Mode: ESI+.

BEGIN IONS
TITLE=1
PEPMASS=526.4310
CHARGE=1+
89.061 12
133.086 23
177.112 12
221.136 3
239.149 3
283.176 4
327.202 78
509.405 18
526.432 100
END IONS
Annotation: C27H60NO8+; most likely C27H56O8 as [M+NH4]+. No structure assigned. Class: Organooxygen compounds. Eluted at 2.0 min.
Assigned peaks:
283.176 = C12H27O7+
327.202 = C14H31O8+
509.405 = C27H57O8+
526.432 = C27H60NO8+ (precursor)

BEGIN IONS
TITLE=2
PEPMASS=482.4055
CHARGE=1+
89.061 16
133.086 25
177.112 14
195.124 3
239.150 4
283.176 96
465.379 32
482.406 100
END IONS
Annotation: C25H56NO7+; most likely C25H52O7 as [M+NH4]+. No structure assigned. Eluted at 2.1 min.
Assigned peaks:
239.150 = C10H23O6+
283.176 = C12H27O7+
465.379 = C25H53O7+
482.406 = C25H56NO7+ (precursor)
Possible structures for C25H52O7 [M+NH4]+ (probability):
0.22 CCCCCCCCCCCCCOCCOCCOCCOCCOCCOCCO
0.10 CCCCCCCCCCCC(C)OCCOCCOCCOCCOCCOCCO (in silico)
0.68 none of these

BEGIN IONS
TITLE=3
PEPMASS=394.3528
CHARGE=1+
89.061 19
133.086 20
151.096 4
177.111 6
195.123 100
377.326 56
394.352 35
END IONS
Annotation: C21H48NO5+; most likely C21H44O5 as [M+NH4]+. No structure assigned. Eluted at 2.2 min.
Assigned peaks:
195.123 = C8H19O5+
377.326 = C21H45O5+
394.352 = C21H48NO5+ (precursor)
Possible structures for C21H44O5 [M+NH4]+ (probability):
0.26 2-[2-[2-(2-tridecoxyethoxy)ethoxy]ethoxy]ethanol, CCCCCCCCCCCCCOCCOCCOCCOCCO
0.03 2-[2-[2-[2-(11-methyldodecoxy)ethoxy]ethoxy]ethoxy]ethanol, CC(C)CCCCCCCCCCOCCOCCOCCOCCO
0.71 none of these

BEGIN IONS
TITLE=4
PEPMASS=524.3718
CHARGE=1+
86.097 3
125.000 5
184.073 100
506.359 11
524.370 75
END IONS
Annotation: Composition C26H55NO7P+; not identified further. Eluted at 2.2 min.
Assigned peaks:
125.000 = C2H6O4P+
184.073 = C5H15NO4P+
506.359 = C26H53NO6P+
524.370 = C26H55NO7P+ (precursor)

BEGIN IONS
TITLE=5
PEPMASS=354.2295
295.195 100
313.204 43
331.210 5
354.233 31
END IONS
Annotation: Unknown. Eluted at 2.2 min.

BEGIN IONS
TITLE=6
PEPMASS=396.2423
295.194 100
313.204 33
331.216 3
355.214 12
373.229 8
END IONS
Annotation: Not annotated. Eluted at 2.3 min.

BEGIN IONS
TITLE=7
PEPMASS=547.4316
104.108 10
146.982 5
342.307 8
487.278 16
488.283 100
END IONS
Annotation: No annotation. Eluted at 2.3 min.

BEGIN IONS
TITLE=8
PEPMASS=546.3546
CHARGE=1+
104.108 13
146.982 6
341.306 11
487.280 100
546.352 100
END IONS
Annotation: Lipid LPC 18:0 (C26H54NO7P, [M+Na]+), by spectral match. Eluted at 2.3 min.
Assigned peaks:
146.982 = C2H5NaO4P+
341.306 = C21H41O3+
487.280 = C23H45NaO7P+
546.352 = C26H54NNaO7P+ (precursor)

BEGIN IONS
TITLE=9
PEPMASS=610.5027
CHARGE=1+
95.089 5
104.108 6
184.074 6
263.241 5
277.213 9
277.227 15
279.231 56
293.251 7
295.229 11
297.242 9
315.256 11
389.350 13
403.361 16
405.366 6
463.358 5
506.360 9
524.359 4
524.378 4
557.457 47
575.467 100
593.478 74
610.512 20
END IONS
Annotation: C36H68NO6+; most likely C36H64O6 as [M+NH4]+. No structure assigned. Eluted at 2.3 min.
Assigned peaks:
279.231 = C18H31O2+
297.242 = C18H33O3+
315.256 = C21H33NO+•
557.457 = C36H61O4+
575.467 = C36H63O5+
593.478 = C36H65O6+
610.512 = C36H68NO6+ (precursor)

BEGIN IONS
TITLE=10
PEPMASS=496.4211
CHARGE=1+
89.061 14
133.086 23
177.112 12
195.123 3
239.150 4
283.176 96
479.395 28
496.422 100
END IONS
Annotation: C26H58NO7+; most likely C26H54O7 as [M+NH4]+. No structure assigned. Eluted at 2.5 min.
Assigned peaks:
239.150 = C10H23O6+
283.176 = C12H27O7+
479.395 = C26H55O7+
496.422 = C26H58NO7+ (precursor)
Possible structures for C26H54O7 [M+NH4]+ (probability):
0.30 3,6,9,12,15,18-Hexaoxadotriacontan-1-ol, CCCCCCCCCCCCCCOCCOCCOCCOCCOCCOCCO
0.07 CCCCCCCCCCCCC(C)OCCOCCOCCOCCOCCOCCO (in silico)
0.63 none of these

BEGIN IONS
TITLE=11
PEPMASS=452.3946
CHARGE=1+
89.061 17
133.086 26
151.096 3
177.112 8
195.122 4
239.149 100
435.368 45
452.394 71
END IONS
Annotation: C24H54NO6+; most likely C24H50O6 as [M+NH4]+. No structure assigned. Eluted at 2.6 min.
Assigned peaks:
195.122 = C8H19O5+
239.149 = C10H23O6+
435.368 = C24H51O6+
452.394 = C24H54NO6+ (precursor)
Possible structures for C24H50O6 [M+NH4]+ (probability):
0.43 CCCCCCCCCCCCCCOCCOCCOCCOCCOCCO
0.05 CCCCCCCCCCCCC(C)OCCOCCOCCOCCOCCO (in silico)
0.52 none of these

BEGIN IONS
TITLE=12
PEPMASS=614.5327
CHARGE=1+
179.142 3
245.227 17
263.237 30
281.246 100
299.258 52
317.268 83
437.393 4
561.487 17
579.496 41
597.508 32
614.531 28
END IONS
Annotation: Composition C36H72NO6+; not identified further. Eluted at 2.8 min.
Assigned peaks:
245.227 = C18H29+
263.237 = C18H31O+
281.246 = C18H33O2+
299.258 = C18H35O3+
317.268 = C18H37O4+
561.487 = C36H65O4+
579.496 = C36H67O5+
597.508 = C36H69O6+
614.531 = C36H72NO6+ (precursor)

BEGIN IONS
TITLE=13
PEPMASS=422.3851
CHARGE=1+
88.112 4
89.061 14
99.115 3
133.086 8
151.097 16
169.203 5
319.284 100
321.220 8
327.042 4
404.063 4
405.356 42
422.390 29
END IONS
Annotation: C23H52NO5+; most likely C23H48O5 as [M+NH4]+. No structure assigned. Eluted at 2.9 min.
Assigned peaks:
151.097 = C6H15O4+
319.284 = C18H39O4+
405.356 = C23H49O5+

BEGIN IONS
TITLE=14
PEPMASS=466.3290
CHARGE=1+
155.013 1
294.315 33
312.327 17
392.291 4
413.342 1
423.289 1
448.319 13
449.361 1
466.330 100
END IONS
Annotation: C23H49NO6P+; most likely C23H48NO6P as [M+H]+. No structure assigned. Eluted at 2.9 min.
Assigned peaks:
294.315 = C20H40N+
312.327 = C20H42NO+
392.291 = C20H43NO4P+
448.319 = C23H47NO5P+
466.330 = C23H49NO6P+ (precursor)

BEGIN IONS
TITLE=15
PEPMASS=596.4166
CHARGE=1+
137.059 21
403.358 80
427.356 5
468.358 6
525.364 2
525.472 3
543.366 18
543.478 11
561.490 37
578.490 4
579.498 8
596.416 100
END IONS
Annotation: C33H58NO8+; most likely C33H54O8 as [M+NH4]+. No structure assigned. Eluted at 2.9 min.
Assigned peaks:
137.059 = C8H9O2+
403.358 = C27H47O2+
427.356 = C29H47O2+
543.366 = C33H51O6+
596.416 = C33H58NO8+ (precursor)

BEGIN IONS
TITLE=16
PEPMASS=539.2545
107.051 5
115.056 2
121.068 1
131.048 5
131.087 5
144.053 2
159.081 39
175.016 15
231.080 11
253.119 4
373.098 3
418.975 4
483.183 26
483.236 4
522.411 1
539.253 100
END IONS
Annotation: Not annotated. Eluted at 3.0 min.

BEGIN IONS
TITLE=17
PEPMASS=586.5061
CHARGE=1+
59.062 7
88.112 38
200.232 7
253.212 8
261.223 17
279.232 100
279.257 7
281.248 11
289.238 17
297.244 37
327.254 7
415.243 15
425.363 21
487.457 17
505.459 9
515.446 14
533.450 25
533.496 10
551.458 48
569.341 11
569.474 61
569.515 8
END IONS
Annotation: Level 4: C34H68NO6+. Eluted at 3.0 min.
Assigned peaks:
88.112 = C5H14N+
261.223 = C18H29O+
279.232 = C18H31O2+
281.248 = C18H33O2+
289.238 = C16H33O4+
297.244 = C18H33O3+
327.254 = C19H35O4+
425.363 = C26H49O4+
505.459 = C33H61O3+
515.446 = C34H59O3+
569.474 = C34H65O6+

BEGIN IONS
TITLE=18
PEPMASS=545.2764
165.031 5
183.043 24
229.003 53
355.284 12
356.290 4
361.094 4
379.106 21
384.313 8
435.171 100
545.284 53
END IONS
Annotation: Unassigned. Eluted at 3.1 min.

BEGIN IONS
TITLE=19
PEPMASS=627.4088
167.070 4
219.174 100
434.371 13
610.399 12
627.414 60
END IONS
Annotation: No annotation. Eluted at 3.1 min.

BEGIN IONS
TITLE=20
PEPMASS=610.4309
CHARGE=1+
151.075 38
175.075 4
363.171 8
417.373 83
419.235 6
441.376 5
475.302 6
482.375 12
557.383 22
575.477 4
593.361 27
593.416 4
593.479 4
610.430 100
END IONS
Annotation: C34H60NO8+; most likely C34H56O8 as [M+NH4]+. No structure assigned. Class: Prenol lipids. Eluted at 3.2 min.
Assigned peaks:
151.075 = C9H11O2+
175.075 = C11H11O2+
417.373 = C28H49O2+
441.376 = C30H49O2+
482.375 = C32H50O3+•
557.383 = C34H53O6+
610.430 = C34H60NO8+ (precursor)
Possible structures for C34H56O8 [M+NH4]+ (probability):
0.17 Cc1c(OC2OC(C(=O)O)C(O)C(O)C2O)cc2c(c1C)OC(C)(CCCC(C)CCCC(C)CCCC(C)C)CC2 (in silico)
0.83 none of these

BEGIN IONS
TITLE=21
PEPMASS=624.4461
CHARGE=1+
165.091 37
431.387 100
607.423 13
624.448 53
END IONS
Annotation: C35H62NO8+; most likely C35H58O8 as [M+NH4]+. No structure assigned. Class: Prenol lipids. Eluted at 3.3 min.
Assigned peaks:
165.091 = C10H13O2+
431.387 = C29H51O2+
607.423 = C35H59O8+
624.448 = C35H62NO8+ (precursor)
Possible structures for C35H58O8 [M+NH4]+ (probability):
0.23 Cc1c(C)c2c(c(C)c1OC1OC(C(=O)O)C(O)C(O)C1O)CCC(C)(CCCC(C)CCCC(C)CCCC(C)C)O2 (in silico)
0.77 none of these

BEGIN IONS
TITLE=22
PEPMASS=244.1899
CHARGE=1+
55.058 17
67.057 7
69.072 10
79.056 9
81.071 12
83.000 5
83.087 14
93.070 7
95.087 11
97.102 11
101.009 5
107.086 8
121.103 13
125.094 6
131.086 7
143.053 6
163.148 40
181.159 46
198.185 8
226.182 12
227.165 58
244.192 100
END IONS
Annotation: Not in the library, but it fragments like Brassylic acid (O=C(O)CCCCCCCCCCCC(=O)O) offset by -0.9840 = +HN -O. So [M+H]+ of C13H25NO3. Treat the relationship as a lead only. Eluted at 3.3 min.
Assigned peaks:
81.071 = C6H9+
83.087 = C6H11+
93.070 = C7H9+
95.087 = C7H11+
97.102 = C7H13+
107.086 = C8H11+
131.086 = C10H11+
163.148 = C12H19+
181.159 = C12H21O+
198.185 = C12H24NO+
226.182 = C13H24NO2+
227.165 = C13H23O3+
244.192 = C13H26NO3+ (precursor)

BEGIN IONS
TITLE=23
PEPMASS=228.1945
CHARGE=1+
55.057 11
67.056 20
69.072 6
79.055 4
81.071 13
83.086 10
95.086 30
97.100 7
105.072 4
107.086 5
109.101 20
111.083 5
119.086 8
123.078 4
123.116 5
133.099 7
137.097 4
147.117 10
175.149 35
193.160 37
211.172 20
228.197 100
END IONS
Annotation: Composition C13H26NO2+; not identified further. Eluted at 3.3 min.
Assigned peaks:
79.055 = C6H7+
81.071 = C6H9+
83.086 = C6H11+
95.086 = C7H11+
97.100 = C7H13+
107.086 = C8H11+
109.101 = C8H13+
119.086 = C9H11+
123.116 = C9H15+
147.117 = C11H15+
175.149 = C13H19+
193.160 = C13H21O+
228.197 = C13H26NO2+ (precursor)

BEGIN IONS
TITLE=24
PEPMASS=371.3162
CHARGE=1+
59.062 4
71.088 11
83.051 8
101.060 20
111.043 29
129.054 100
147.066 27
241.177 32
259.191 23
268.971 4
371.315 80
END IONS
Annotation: Composition C22H43O4+; not identified further. Eluted at 3.5 min.
Assigned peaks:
101.060 = C5H9O2+
111.043 = C6H7O2+
129.054 = C6H9O3+
147.066 = C6H11O4+
259.191 = C14H27O4+
371.315 = C22H43O4+ (precursor)

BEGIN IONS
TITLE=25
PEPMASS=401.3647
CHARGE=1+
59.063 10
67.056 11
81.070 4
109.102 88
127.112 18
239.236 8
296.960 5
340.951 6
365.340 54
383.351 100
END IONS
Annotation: C24H49O4+; most likely C24H48O4 as [M+H]+. No structure assigned. Class: Fatty Acyls. Eluted at 3.7 min.
Assigned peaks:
81.070 = C6H9+
109.102 = C8H13+
127.112 = C8H15O+
239.236 = C16H31O+
365.340 = C24H45O2+
383.351 = C24H47O3+

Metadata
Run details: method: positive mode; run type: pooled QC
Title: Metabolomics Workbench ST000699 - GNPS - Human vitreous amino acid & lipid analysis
